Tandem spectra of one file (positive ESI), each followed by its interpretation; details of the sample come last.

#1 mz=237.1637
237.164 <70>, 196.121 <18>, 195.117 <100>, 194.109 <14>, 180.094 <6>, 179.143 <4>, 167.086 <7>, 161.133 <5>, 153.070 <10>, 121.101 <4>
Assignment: Assigned ions: 195.117 C15H15+, 153.070 C12H9+. Composition C18H21+; not identified further. Estimated probability 0.99. It comes off at 463 s.

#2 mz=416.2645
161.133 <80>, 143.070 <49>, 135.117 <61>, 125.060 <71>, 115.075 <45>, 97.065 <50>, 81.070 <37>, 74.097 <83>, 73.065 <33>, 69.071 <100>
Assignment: Assigned ions: 161.133 C12H17+, 125.060 C7H9O2+, 69.071 C5H9+. Composition C21H38NO7+; not identified further. Estimated probability 0.98. It comes off at 465 s.

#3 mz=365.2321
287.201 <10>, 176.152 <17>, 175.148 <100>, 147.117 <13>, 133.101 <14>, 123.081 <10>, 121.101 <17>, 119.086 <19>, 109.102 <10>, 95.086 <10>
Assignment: Fragments: 287.201 C19H27O2+, 175.148 C13H19+, 147.117 C11H15+, 119.086 C9H11+, 109.102 C8H13+, 95.086 C7H11+. C21H33O5+; most likely C21H32O5 as [M+H]+. No structure assigned. Estimated probability 0.94. It comes off at 472 s.

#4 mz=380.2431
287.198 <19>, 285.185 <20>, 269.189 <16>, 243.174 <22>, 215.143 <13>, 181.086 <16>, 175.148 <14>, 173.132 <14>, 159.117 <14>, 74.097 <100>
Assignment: Fragment formulas: 285.185 C19H25O2+, 243.174 C17H23O+, 181.086 C10H13O3+, 175.148 C13H19+, 173.132 C13H17+, 159.117 C12H15+. Composition C21H34NO5+; not identified further. Estimated probability 0.99. It comes off at 468 s.

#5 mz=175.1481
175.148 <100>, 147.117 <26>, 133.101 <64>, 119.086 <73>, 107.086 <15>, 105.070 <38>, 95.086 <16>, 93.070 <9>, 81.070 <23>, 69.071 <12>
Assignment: Fragments: 147.117 C11H15+, 119.086 C9H11+, 105.070 C8H9+, 81.070 C6H9+. Composition C13H19+; not identified further. Estimated probability 1.00. It comes off at 472 s.
Possible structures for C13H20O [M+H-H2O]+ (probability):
  2,5,5-trimethyl-1,3,6,7-tetrahydronaphthalen-2-ol, CC1(O)CC=C2C(=CCCC2(C)C)C1, p=0.12
  CC1=CC2=CC(O)CC(C)(C)C2CC1 (in silico), p=0.03
  something else, p=0.85

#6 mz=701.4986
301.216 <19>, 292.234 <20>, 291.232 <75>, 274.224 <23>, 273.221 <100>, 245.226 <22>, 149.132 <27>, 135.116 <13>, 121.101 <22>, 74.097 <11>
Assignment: Main product ions: 301.216 C20H29O2+, 291.232 C19H31O2+, 273.221 C19H29O+, 149.132 C11H17+. Composition C42H69O8+; not identified further. Estimated probability 0.99. It comes off at 462 s.
Possible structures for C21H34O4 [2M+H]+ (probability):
  C=C1CCC2C(C)(C(=O)OC)CCCC2(C)C1CCC(C)CC(=O)O, p=0.14
  something else, p=0.86

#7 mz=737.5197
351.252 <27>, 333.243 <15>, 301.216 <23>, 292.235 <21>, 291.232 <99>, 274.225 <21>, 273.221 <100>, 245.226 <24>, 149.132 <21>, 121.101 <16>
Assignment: Fragment formulas: 333.243 C21H33O3+, 301.216 C20H29O2+, 291.232 C19H31O2+, 273.221 C19H29O+, 245.226 C18H29+, 149.132 C11H17+. Composition C42H73O10+; not identified further. Class: Prenol lipids. Estimated probability 0.98. It comes off at 462 s.

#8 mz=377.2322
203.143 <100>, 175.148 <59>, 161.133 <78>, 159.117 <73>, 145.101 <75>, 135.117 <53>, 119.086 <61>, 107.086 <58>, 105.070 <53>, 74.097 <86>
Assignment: Assigned ions: 203.143 C14H19O+, 161.133 C12H17+, 159.117 C12H15+, 145.101 C11H13+. Composition C22H33O5+; not identified further. Estimated probability 1.00. It comes off at 468 s.

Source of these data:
Source given for the study: environmental samples
MS platform: Q Exactive HF
Preparation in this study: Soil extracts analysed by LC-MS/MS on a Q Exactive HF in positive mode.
Material: forest soil
Setting: forest
Method: positive mode LC-MS/MS, Q Exactive HF
Project: Tuebingen Forest Soil Meta-Metabolome
Accession: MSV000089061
